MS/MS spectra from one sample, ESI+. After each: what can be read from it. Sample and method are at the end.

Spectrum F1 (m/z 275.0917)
86.0602|78
87.0443|4
87.0636|7
91.0543|7 = C7H7+
97.1013|3
107.0492|19 = C7H7O+
119.0492|17 = C8H7O+
125.0965|5
135.0442|31 = C8H7O2+
147.0438|3
183.0811|7 = C13H11O+ loss of C2H4O4
201.0912|3
211.0755|11 = C14H11O2+ loss of CH2O2 + H2O
215.0707|9 = C13H11O3+ loss of C2H4O2
229.0862|100 = C14H13O3+ loss of CH2O2
230.0896|5
256.1552|4
257.0817|13 = C15H13O4+ loss of H2O
275.0893|4 = C15H15O5+ precursor
Likely formula C15H14O5 ([M+H]+, ion C15H15O5+). Retention 3.0 min.

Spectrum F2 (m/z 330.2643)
69.0703|5 = C5H9+
70.0656|25 = C4H8N+
93.0702|5 = C7H9+
184.1335|7 = C10H18NO2+
216.0411|5
266.0881|7
294.2421|21 = C18H32NO2+ loss of 2 H2O
312.2542|25 = C18H34NO3+ loss of H2O
330.2643|100 = C18H36NO4+ precursor
Likely formula C18H35NO4 ([M+H]+, ion C18H36NO4+). Retention 3.0 min.

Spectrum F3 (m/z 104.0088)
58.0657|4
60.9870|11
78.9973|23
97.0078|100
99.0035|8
Not annotated. Retention 3.0 min.

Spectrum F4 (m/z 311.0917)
107.0490|10 = C7H7O+
129.1214|4
141.9335|4
145.0648|5 = C10H9O+
191.0837|4
218.2566|3
219.0811|4
237.0915|10 = C16H13O2+ loss of C2H2O3
247.0756|100 = C17H11O2+ loss of CH2O2 + H2O
248.0788|7
249.0902|8
265.0862|72 = C17H13O3+ loss of CH2O2
266.0898|7
267.1570|15
292.1524|13
293.0812|31 = C18H13O4+ loss of H2O
Likely formula C18H14O5 ([M+H]+, ion C18H15O5+). Retention 3.1 min.

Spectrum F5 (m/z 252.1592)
69.0699|4 = C5H9+
81.0703|5 = C6H9+
184.1760|4
206.1539|56 = C13H20NO+ loss of CH2O2
229.0755|5
234.1493|60 = C14H20NO2+ loss of H2O
235.1521|5
252.1598|100 = C14H22NO3+ precursor
Likely formula C14H21NO3 ([M+H]+, ion C14H22NO3+). Retention 3.0 min.
Possible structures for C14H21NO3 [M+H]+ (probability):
- CC(C)CC(NCCc1ccc(O)cc1)C(=O)O 0.10
- 8-(5-hydroxy-6-methyl-2-pyridinyl)octanoic acid, Cc1nc(CCCCCCCC(=O)O)ccc1O 0.06
- 2-[(2-hydroxy-2-phenylethyl)amino]-4-methylpentanoic acid, CC(C)CC(NCC(O)c1ccccc1)C(=O)O 0.05
- something else 0.79

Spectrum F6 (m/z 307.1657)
81.0700|6 = C6H9+
105.0711|4
110.9288|4
119.1239|3
124.0757|6 = C7H10NO+
126.0909|6 = C7H12NO+
136.0760|8 = C8H10NO+
138.0912|31 = C8H12NO+
152.0708|16 = C8H10NO2+
164.0708|100 = C9H10NO2+
165.0752|4
182.0807|20 = C9H12NO3+
289.1806|8
Ion formula C16H23N2O4+; adduct and structure open. Retention 3.0 min.

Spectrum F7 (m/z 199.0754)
55.0185|4 = C3H3O+
111.9003|5
124.8894|4
143.0855|5 = C11H11+ loss of C2O2
153.0697|15 = C12H9+ loss of CH2O2
157.0652|9 = C11H9O+ loss of C2H2O
171.0807|17 = C12H11O+ loss of CO
181.0653|57 = C13H9O+ loss of H2O
199.0757|100 = C13H11O2+ precursor
Likely formula C13H10O2 ([M+H]+, ion C13H11O2+). Retention 3.1 min.

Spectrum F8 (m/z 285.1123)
50.9764|5
52.0575|5
107.0493|41 = C7H7O+
131.0489|10 = C9H7O+
145.0651|14 = C10H9O+
207.0805|22 = C15H11O+ loss of C2H6O3
210.0681|8
211.0745|7
221.0956|19 = C16H13O+ loss of CH2O2 + H2O
225.0579|7
225.0916|79 = C15H13O2+ loss of C2H4O2
239.1072|12 = C16H15O2+ loss of CH2O2
249.0914|40 = C17H13O2+ loss of 2 H2O
267.1018|100 = C17H15O3+ loss of H2O
268.1078|8
Likely formula C17H16O4 ([M+H]+, ion C17H17O4+). Retention 3.0 min.

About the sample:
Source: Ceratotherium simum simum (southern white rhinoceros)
Mass spectrometer: Q Exactive
Material: feces
Sex: female
Latitude and longitude as deposited: 32.88 N, 117.23 W
Method: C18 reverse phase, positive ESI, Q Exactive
Extract: methanol-water (1:1)
Health: healthy
Setting: zoo
Project: SD Zoo - Rhino fecal samples 2019
Tags: Rhino, fecal
Repository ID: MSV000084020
